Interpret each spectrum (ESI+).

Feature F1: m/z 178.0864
> 50 %	91.0539 [C7H7+]; 136.0756 [C8H10NO+]
15–50 %	119.0490 [C8H7O+]
≤ 15 %	55.9342; 118.0649
Assignment: The ion is C10H12NO2+. Estimated probability 1.00. Retention 2.5 min.

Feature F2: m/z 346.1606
> 50 %	72.0805 [C4H10N+]
15–50 %	84.0442 [C4H6NO+]; 118.0862 [C5H12NO2+]; 130.0498 [C5H8NO3+]; 156.1020 [C8H14NO2+]; 184.0969 [C9H14NO3+]
≤ 15 %	72.0442 [C3H6NO+]; 100.0391 [C4H6NO2+]; 102.0549 [C4H8NO2+]; 138.0911 [C8H12NO+]; 183.1132 [C9H15N2O2+]; 201.1236 [C9H17N2O3+]; 229.1191; 247.1295 [C10H19N2O5+]
Assignment: Ion C14H24N3O7+, likely [M+H]+ of C14H23N3O7; structure open. Class: Carboxylic acids and derivatives. Estimated probability 0.98. Retention 2.6 min.
Candidates for C14H23N3O7 [M+H]+, with the chance of each: CC(=O)NCC(=O)NC(CCC(=O)NC(C(=O)O)C(C)C)C(=O)O (in silico) (0.11) | other (0.89)

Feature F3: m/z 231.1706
> 50 %	72.0805 [C4H10N+]
15–50 %	86.0961 [C5H12N+]
≤ 15 %	55.0540 [C4H7+]; 84.0805 [C5H10N+]
Assignment: Putatively ValylIsoleucine (C11H22N2O3, [M+H]+): CCC(C)C(NC(=O)C(N)C(C)C)C(=O)O A positional isomer or stereoisomer could give the same spectrum. Class: Organic acids and derivatives > Carboxylic acids and derivatives. Retention 2.4 min.

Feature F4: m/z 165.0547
> 50 %	95.0489 [C6H7O+]; 123.0438 [C7H7O2+]
15–50 %	91.0539 [C7H7+]; 119.0489 [C8H7O+]
≤ 15 %	67.0540; 77.0382 [C6H5+]; 103.0539 [C8H7+]; 109.0647 [C7H9O+]; 118.9628; 122.0835; 123.0915; 147.0441 [C9H7O2+]; 147.0918
Assignment: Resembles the [M+H-H2O]+ spectrum of Tropic acid (O=C(O)C(CO)c1ccccc1, m/z 149.0597); the precursor differs by +O. Ion formula C9H9O3+. Likely change: an extra oxygen (hydroxylated or oxidized form). The scaffold is a hypothesis. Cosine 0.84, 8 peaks. Retention 2.5 min.

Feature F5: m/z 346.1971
> 50 %	72.0805 [C4H10N+]
15–50 %	118.0861 [C5H12NO2+]; 247.1292 [C10H19N2O5+]
≤ 15 %	84.0442 [C4H6NO+]; 86.0962 [C5H12N+]; 102.0911 [C5H12NO+]; 104.0708 [C4H10NO2+]; 130.0497 [C5H8NO3+]; 170.0808 [C8H12NO3+]; 183.1130 [C9H15N2O2+]; 184.0970 [C9H14NO3+]; 201.1228 [C9H17N2O3+]; 216.0654; 230.1019 [C10H16NO5+]
Assignment: Ion C15H28N3O6+, likely [M+H]+ of C15H27N3O6; structure open. Class: Carboxylic acids and derivatives. Estimated probability 0.98. Retention 2.4 min.
Candidates for C15H27N3O6 [M+H]+, with the chance of each: CC(C)C(N)C(=O)NC(CCC(=O)NC(C(=O)O)C(C)C)C(=O)O (in silico) (0.19) | Val-Glu-Val, CC(C)C(N)C(=O)NC(CCC(=O)O)C(=O)NC(C(=O)O)C(C)C (0.03) | other (0.78)

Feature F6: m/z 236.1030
> 50 %	109.0758 [C6H9N2+]
15–50 %	107.0602 [C6H7N2+]; 125.0708 [C6H9N2O+]; 236.1031 [precursor]
≤ 15 %	80.0493 [C5H6N+]; 84.0443; 86.0598 [C4H8NO+]; 162.1027 [C9H12N3+]; 190.0976 [C10H12N3O+]
Assignment: Ion C11H14N3O3+, likely [M+H]+ of C11H13N3O3; structure open. Estimated probability 0.76. Retention 2.4 min.
Candidates for C11H13N3O3 [M+H]+, with the chance of each: Cc1cnc(CN2C(=O)CCC2C(=O)O)cn1 (in silico) (0.14) | Cc1nccnc1CN1C(=O)CCC1C(=O)O (in silico) (0.03) | other (0.83)

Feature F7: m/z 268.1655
> 50 %	209.1285 [C11H17N2O2+]
15–50 %	70.0649 [C4H8N+]; 84.0805 [C5H10N+]; 125.0707 [C6H9N2O+]; 226.1552 [C11H20N3O2+]
≤ 15 %	112.0755; 126.0911 [C7H12NO+]; 136.0615; 154.0735; 181.1336 [C10H17N2O+]; 268.1660 [precursor]
Assignment: The ion is C13H22N3O3+. Class: Carboxylic acids and derivatives. Estimated probability 1.00. Retention 2.4 min.

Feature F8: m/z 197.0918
> 50 %	109.0757 [C6H9N2+]; 151.0865 [C8H11N2O+]
15–50 %	70.0648 [C4H8N+]; 72.0805 [C4H10N+]; 108.0680 [C6H8N2+•]
≤ 15 %	55.0540 [C4H7+]; 84.0441 [C4H6NO+]; 98.0596 [C5H8NO+]; 123.0911 [C7H11N2+]; 124.1119; 132.9584; 133.0760 [C8H9N2+]; 161.0706 [C9H9N2O+]; 197.0921 [precursor]
Assignment: Ion C9H13N2O3+, likely [M+H]+ of C9H12N2O3; structure open. Class: Diazines. Estimated probability 0.98. Retention 2.4 min.
Candidates for C9H12N2O3 [M+H]+, with the chance of each: 2-hydroxy-2-methyl-3-(5-methylpyrazin-2-yl)propanoic acid, Cc1cnc(CC(C)(O)C(=O)O)cn1 (0.11) | other (0.89)

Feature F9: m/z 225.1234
> 50 %	84.0442 [C4H6NO+]; 86.0961 [C5H12N+]
15–50 %	179.1180 [C10H15N2O+]
≤ 15 %	56.0493 [C3H6N+]; 69.0696; 86.0597 [C4H8NO+]; 129.0659 [C5H9N2O2+]; 197.1285 [C10H17N2O2+]; 225.1230 [precursor]
Assignment: The ion is C11H17N2O3+. Estimated probability 1.00. Retention 2.6 min.
Candidates, with the chance of each: Pyroglutamylleucine, CC(C)CC(NC(=O)C1CCC(=O)N1)C(=O)O as [M+H-H2O]+ (0.14) | CC(C)CC1NC(=O)C(CCC(=O)O)NC1=O as [M+H-H2O]+ (0.13) | CC(C)CC1NC(=O)C2CC(=O)CN2C1=O as [M+H]+ (in silico) (0.03) | other (0.70)

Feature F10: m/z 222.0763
> 50 %	148.0756 [C9H10NO+]; 176.0705 [C10H10NO2+]
15–50 %	131.0490 [C9H7O+]
≤ 15 %	103.0540 [C8H7+]; 120.0443 [C7H6NO+]; 132.0441; 158.0597 [C10H8NO+]; 222.0760 [precursor]
Assignment: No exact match. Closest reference: Indole-3-pyrubate, O=C(O)C(=O)Cc1c[nH]c2ccccc12 ([M+H]+ 204.0655), shifted by +18.0106 (+H2O). Ion formula C11H12NO4+. Reads as water added: a hydrated form, or a less dehydrated ion of the same compound. The formula is firmer than the structure. Retention 2.6 min.

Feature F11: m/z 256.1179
> 50 %	125.0833; 164.1069 [C10H14NO+]
15–50 %	81.0696 [C6H9+]; 84.0441 [C4H6NO+]; 109.0646 [C7H9O+]; 126.0911 [C7H12NO+]; 136.1120 [C9H14N+]; 192.1021 [C11H14NO2+]; 210.1133; 256.1176 [precursor]
≤ 15 %	85.0281 [C4H5O2+]; 124.0757 [C7H10NO+]; 130.0497 [C5H8NO3+]; 150.0912 [C9H12NO+]
Assignment: Tentative composition C12H18NO5+. Another ion of the same compound would help confirm this. Estimated probability 0.90. Retention 2.5 min.

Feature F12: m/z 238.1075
> 50 %	84.0441 [C4H6NO+]; 114.0547 [C5H8NO2+]
15–50 %	68.0492 [C4H6N+]; 142.0498 [C6H8NO3+]
≤ 15 %	81.0332 [C5H5O+]; 96.0441 [C5H6NO+]; 97.0282; 107.0489 [C7H7O+]; 132.0806 [C9H10N+]; 164.0706 [C9H10NO2+]
Assignment: Ion C12H16NO4+, likely [M+H]+ of C12H15NO4; structure open. Estimated probability 0.86. Retention 2.5 min.

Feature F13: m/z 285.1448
> 50 %	195.1126 [C10H15N2O2+]; 203.1179 [C12H15N2O+]; 285.1450 [precursor]
15–50 %	126.0913 [C7H12NO+]; 148.0993 [C9H12N2+•]; 149.1073 [C9H13N2+]; 161.1073 [C10H13N2+]; 175.1232 [C11H15N2+]; 177.1024 [C10H13N2O+]; 189.1018 [C11H13N2O+]; 191.1173 [C11H15N2O+]; 221.1288 [C12H17N2O2+]; 231.1125 [C13H15N2O2+]; 249.1237 [C13H17N2O3+]
Assignment: Ion C13H21N2O5+, likely [M+H]+ of C13H20N2O5; structure open. Estimated probability 0.90. Retention 2.6 min.

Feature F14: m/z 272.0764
> 50 %	162.0548 [C9H8NO2+]; 208.0603 [C10H10NO4+]
15–50 %	84.0442 [C4H6NO+]; 85.0283 [C4H5O2+]; 134.0599 [C8H8NO+]; 180.0655 [C9H10NO3+]
≤ 15 %	57.0334 [C3H5O+]; 96.0442 [C5H6NO+]; 106.0650 [C7H8N+]; 118.0651 [C8H8N+]; 138.0550 [C7H8NO2+]; 152.0703 [C8H10NO2+]; 164.0704 [C9H10NO2+]; 226.0710 [C10H12NO5+]
Assignment: Ion C11H14NO7+, likely [M+H]+ of C11H13NO7; structure open. Class: Carboxylic acids and derivatives. Estimated probability 0.85. Retention 2.4 min.

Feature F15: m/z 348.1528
> 50 %	154.0474 [C5H9NNaO3+]; 251.1005 [C10H16N2NaO4+]; 348.1537 [precursor]
15–50 %	86.0961 [C5H12N+]; 136.0618; 138.0539 [C7H8NO2+]; 139.0582
≤ 15 %	70.0650 [C4H8N+]; 84.0441 [C4H6NO+]; 98.0597 [C5H8NO+]; 126.0552 [C6H8NO2+]; 144.0654 [C6H10NO3+]; 171.0771; 251.1292
Assignment: Ion C15H23N3NaO5+, likely [M+Na]+ of C15H23N3O5; structure open. Estimated probability 0.94. Retention 2.3 min.
Candidates for C15H23N3O5 [M+Na]+, with the chance of each: O=C(O)C1CCCN1C(=O)C1CCCN1C(=O)C1CC(O)CN1 (0.17) | CC(=O)NC(C)C(=O)N1CCCC1C(=O)N1CCCC1C(=O)O (in silico) (0.05) | other (0.78)

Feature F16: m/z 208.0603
> 50 %	106.0656 [C7H8N+]; 134.0608 [C8H8NO+]; 162.0560
15–50 %	55.9346; 69.0338 [C4H5O+]; 79.0544 [C6H7+]; 80.0497 [C5H6N+]; 84.0446 [C4H6NO+]; 180.0670
≤ 15 %	96.0442 [C5H6NO+]; 118.0658 [C8H8N+]; 120.0449 [C7H6NO+]; 138.0553 [C7H8NO2+]; 149.0603 [C9H9O2+]
Assignment: The ion is C10H10NO4+. Estimated probability 1.00. Retention 2.5 min.

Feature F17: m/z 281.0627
> 50 %	118.0319 [C4H8NOS+]
15–50 %	135.0916 [C8H11N2+]; 136.0949; 162.0220 [C5H8NO3S+]
≤ 15 %	74.0057 [C2H4NS+]; 86.0598; 103.0209 [C4H7OS+]; 116.0166 [C4H6NOS+]; 120.0477 [C4H10NOS+]; 120.9951; 136.0618; 176.0202 [C6H10NOS2+]; 263.1222
Assignment: Ion C9H17N2O4S2+, likely [M+H]+ of C9H16N2O4S2; structure open. Class: Carboxylic acids and derivatives. Estimated probability 0.98. Retention 2.5 min.
Candidates for C9H16N2O4S2 [M+H]+, with the chance of each: 2-acetamido-3-(2-acetamidoethyldisulfanyl)propanoic acid, CC(=O)NCCSSCC(NC(C)=O)C(=O)O (in silico) (0.15) | other (0.85)

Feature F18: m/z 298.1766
> 50 %	107.0601 [C6H7N2+]; 124.0867 [C6H10N3+]; 142.0973 [C6H12N3O+]; 180.0768 [C8H10N3O2+]
15–50 %	81.0444 [C4H5N2+]; 125.0707 [C6H9N2O+]; 244.1448 [C14H18N3O+]; 262.1553 [C14H20N3O2+]; 280.1663
≤ 15 %	57.0696 [C4H9+]; 95.0600 [C5H7N2+]; 152.0817 [C7H10N3O+]; 198.0871 [C8H12N3O3+]; 298.1775 [precursor]
Assignment: Ion C14H24N3O4+, likely [M+H]+ of C14H23N3O4; structure open. Estimated probability 0.76. Retention 2.3 min.

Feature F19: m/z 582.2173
> 50 %	167.0815 [C8H11N2O2+]; 484.2401 [C21H34N5O8+]
15–50 %	195.0763 [C9H11N2O3+]; 227.1030; 324.1190; 344.1812 [C15H26N3O6+]
≤ 15 %	199.1072 [C9H15N2O3+]; 210.1238 [C10H16N3O2+]; 229.1181 [C10H17N2O4+]; 238.1190; 296.1250 [C11H23NO6P+]; 367.1601; 441.1975 [C19H29N4O8+]; 466.2294 [C19H37N3O8P+]
Assignment: Ion C21H37N5O12P+, likely [M+H]+ of C21H36N5O12P; structure open. Estimated probability 0.93. Retention 2.3 min.

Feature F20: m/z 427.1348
> 50 %	280.0820 [C13H14NO6+]
15–50 %	70.0648 [C4H8N+]; 84.0442 [C4H6NO+]; 130.0498 [C5H8NO3+]; 188.0705 [C11H10NO2+]; 206.0814 [C11H12NO3+]; 224.0922 [C11H14NO4+]; 234.0762 [C12H12NO4+]; 236.0557 [C11H10NO5+]; 236.0913 [C12H14NO4+]; 252.0863 [C12H14NO5+]; 279.0980 [C13H15N2O5+]; 297.1089; 381.1291 [C17H21N2O8+]
Assignment: Ion C18H23N2O10+, likely [M+H]+ of C18H22N2O10; structure open. Class: Carboxylic acids and derivatives. Estimated probability 0.87. Retention 2.4 min.

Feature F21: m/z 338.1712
> 50 %	191.1178 [C11H15N2O+]
15–50 %	173.1074 [C11H13N2+]; 209.1285 [C11H17N2O2+]
≤ 15 %	135.0917 [C8H11N2+]; 136.0618; 147.0919; 320.1606 [C16H22N3O4+]; 338.1709 [precursor]
Assignment: The ion is C16H24N3O5+. Class: Carboxylic acids and derivatives. Estimated probability 0.95. Retention 2.5 min.

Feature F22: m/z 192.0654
> 50 %	146.0600 [C9H8NO+]; 147.0677 [C9H9NO+•]; 148.0755 [C9H10NO+]; 192.0655 [precursor]
15–50 %	118.0649 [C8H8N+]; 120.0805 [C8H10N+]; 130.0649 [C9H8N+]
≤ 15 %	80.0491 [C5H6N+]; 103.0539 [C8H7+]; 106.0648 [C7H8N+]; 117.0571 [C8H7N+•]; 133.0521 [C8H7NO+•]; 133.0645 [C9H9O+]; 136.0754 [C8H10NO+]
Assignment: The ion is C10H10NO3+. Estimated probability 1.00. Retention 2.3 min.

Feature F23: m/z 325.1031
> 50 %	233.0923 [C12H13N2O3+]; 261.0872 [C13H13N2O4+]
15–50 %	195.0763 [C9H11N2O3+]
≤ 15 %	85.0280 [C4H5O2+]; 104.0491; 149.0709 [C8H9N2O+]; 187.0866 [C11H11N2O+]; 215.0818 [C12H11N2O2+]; 279.0981 [C13H15N2O5+]; 307.0930 [C14H15N2O6+]; 325.1036 [precursor]
Assignment: Ion C14H17N2O7+, likely [M+H]+ of C14H16N2O7; structure open. Class: Carboxylic acids and derivatives. Estimated probability 0.97. Retention 2.6 min.

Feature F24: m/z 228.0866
> 50 %	136.0757 [C8H10NO+]
15–50 %	108.0806 [C7H10N+]
≤ 15 %	55.0177 [C3H3O+]; 68.0493 [C4H6N+]; 70.0649 [C4H8N+]; 86.0598 [C4H8NO+]; 86.0963; 87.0992; 98.0598 [C5H8NO+]; 110.0963 [C7H12N+]; 111.0803 [C7H11O+]; 164.0707 [C9H10NO2+]; 168.1383; 182.0810 [C9H12NO3+]
Assignment: The ion is C10H14NO5+. Class: Carboxylic acids and derivatives. Estimated probability 1.00. Retention 2.4 min.

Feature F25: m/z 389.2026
> 50 %	84.0441 [C4H6NO+]; 86.0961 [C5H12N+]
15–50 %	130.0497 [C5H8NO3+]; 132.1018 [C6H14NO2+]; 170.1175 [C9H16NO2+]; 198.1123 [C10H16NO3+]; 223.0716; 241.0822 [C10H13N2O5+]; 258.1085 [C10H16N3O5+]
≤ 15 %	129.0657 [C5H9N2O2+]; 147.0765 [C5H11N2O3+]; 197.1283 [C10H17N2O2+]; 240.0980 [C10H14N3O4+]; 371.1926 [C16H27N4O6+]
Assignment: Ion C16H29N4O7+, likely [M+H]+ of C16H28N4O7; structure open. Estimated probability 0.96. Retention 2.4 min.
Candidates for C16H28N4O7 [M+H]+, with the chance of each: Glu-Gln-Leu, CC(C)CC(NC(=O)C(CCC(N)=O)NC(=O)C(N)CCC(=O)O)C(=O)O (0.13) | other (0.87)

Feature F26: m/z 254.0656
> 50 %	162.0548 [C9H8NO2+]; 180.0655 [C9H10NO3+]; 208.0603 [C10H10NO4+]
15–50 %	84.0443 [C4H6NO+]; 106.0650 [C7H8N+]; 134.0599 [C8H8NO+]
≤ 15 %	69.0334 [C4H5O+]; 85.0283 [C4H5O2+]; 96.0443 [C5H6NO+]; 118.0651 [C8H8N+]; 124.0756 [C7H10NO+]; 136.0756 [C8H10NO+]; 152.0704 [C8H10NO2+]; 164.0706 [C9H10NO2+]
Assignment: The ion is C11H12NO6+. Class: Carboxylic acids and derivatives. Estimated probability 1.00. Retention 2.4 min.

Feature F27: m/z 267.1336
> 50 %	74.0598 [C3H8NO+]; 120.0807 [C8H10N+]
15–50 %	56.0494 [C3H6N+]; 123.0791; 124.0870; 166.0865 [C9H12NO2+]
≤ 15 %	57.0336 [C3H5O+]; 58.0650 [C3H8N+]; 84.0442 [C4H6NO+]; 84.0806 [C5H10N+]; 122.0711; 151.0983; 164.1079; 267.1326 [precursor]
Assignment: C13H18N2O4, [M+H]+: H-Thr-Phe-OH or an isomer (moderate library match). CC(O)C(N)C(=O)NC(Cc1ccccc1)C(=O)O. (Organic acids and derivatives / Carboxylic acids and derivatives). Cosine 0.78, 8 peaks. Retention 2.5 min.

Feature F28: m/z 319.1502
> 50 %	86.0962 [C5H12N+]
15–50 %	84.0442 [C4H6NO+]; 114.0548 [C5H8NO2+]; 132.1018 [C6H14NO2+]; 142.0498 [C6H8NO3+]; 198.1124 [C10H16NO3+]
≤ 15 %	68.0492 [C4H6N+]; 69.0696 [C5H9+]; 96.0442 [C5H6NO+]; 130.0497 [C5H8NO3+]; 170.1176; 244.1184 [C11H18NO5+]
Assignment: Ion C13H23N2O7+, likely [M+H]+ of C13H22N2O7; structure open. Class: Carboxylic acids and derivatives. Estimated probability 1.00. Retention 2.5 min.

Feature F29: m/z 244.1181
> 50 %	69.0695 [C5H9+]; 130.0496 [C5H8NO3+]
15–50 %	73.0644 [C4H9O+]; 85.0280 [C4H5O2+]; 86.0960 [C5H12N+]; 198.1123 [C10H16NO3+]
≤ 15 %	57.0333; 84.0440 [C4H6NO+]; 97.0645; 102.0546 [C4H8NO2+]; 115.0751 [C6H11O2+]; 142.0496 [C6H8NO3+]; 156.0651 [C7H10NO3+]; 244.1183 [precursor]
Assignment: Ion C11H18NO5+, likely [M+H]+ of C11H17NO5; structure open. Class: Carboxylic acids and derivatives. Estimated probability 0.73. Retention 2.5 min.

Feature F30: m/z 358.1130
> 50 %	210.0762 [C10H12NO4+]; 248.0919 [C13H14NO4+]; 266.1025 [C13H16NO5+]
15–50 %	86.0960 [C5H12N+]; 164.0705 [C9H10NO2+]; 182.0813 [C9H12NO3+]; 192.0655 [C10H10NO3+]; 220.0968 [C12H14NO3+]; 228.0870 [C10H14NO5+]; 294.0976 [C14H16NO6+]; 312.1083 [C14H18NO7+]
≤ 15 %	84.0441 [C4H6NO+]; 116.0703 [C5H10NO2+]; 202.0860 [C12H12NO2+]
Assignment: Ion C15H20NO9+, likely [M+H]+ of C15H19NO9; structure open. Class: Carboxylic acids and derivatives. Estimated probability 0.85. Retention 2.3 min.

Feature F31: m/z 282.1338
> 50 %	85.0281 [C4H5O2+]; 152.1069 [C9H14NO+]
≤ 15 %	57.0333 [C3H5O+]; 111.0436 [C6H7O2+]; 123.0677; 131.0339 [C5H7O4+]; 134.0963 [C9H12N+]; 282.1349 [precursor]
Assignment: Tentative composition C14H20NO5+. Estimated probability 0.57. Retention 2.5 min.

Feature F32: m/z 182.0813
> 50 %	91.0539 [C7H7+ benzyl/tropylium]; 119.0489 [C8H7O+]; 123.0439 [C7H7O2+]; 136.0756 [C8H10NO+ tyrosine immonium]
15–50 %	95.0489 [C6H7O+]
≤ 15 %	55.0177; 55.0540; 56.0493; 82.0648; 94.0649; 110.0962; 134.0963; 147.0440 [C9H7O2+]; 165.0546 [C9H9O3+]
Assignment: C9H11NO3, seen as [M+H]+. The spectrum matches Tyrosine, NC(Cc1ccc(O)cc1)C(=O)O (MSI level 2). Belongs to Carboxylic acids and derivatives. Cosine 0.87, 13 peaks. Retention 2.5 min.

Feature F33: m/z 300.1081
> 50 %	84.0447 [C4H6NO+]; 130.0506 [C5H8NO3+]
15–50 %	72.0810 [C4H10N+]; 84.0811 [C5H10N+]; 86.0967 [C5H12N+]; 99.0444 [C5H7O2+]; 102.0555 [C4H8NO2+]; 102.0918 [C5H12NO+]; 109.0290 [C6H5O2+]; 126.0922; 137.0242; 148.0613; 155.0347; 189.1246
Assignment: The ion is C13H18NO7+. Class: Carboxylic acids and derivatives. Estimated probability 0.98. Retention 2.3 min.

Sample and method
Organism or sample type: Amycolatopsis japonicum
MS platform: Orbitrap ID-X
Preparation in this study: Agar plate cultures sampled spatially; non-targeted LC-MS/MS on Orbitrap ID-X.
Genotype: EDDS gene deletion mutant
Setting: agar plate
Dataset: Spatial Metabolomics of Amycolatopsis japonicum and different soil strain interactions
Tags: Amycolatopsis japonicum, Soil bacteria, Metabolic interaction
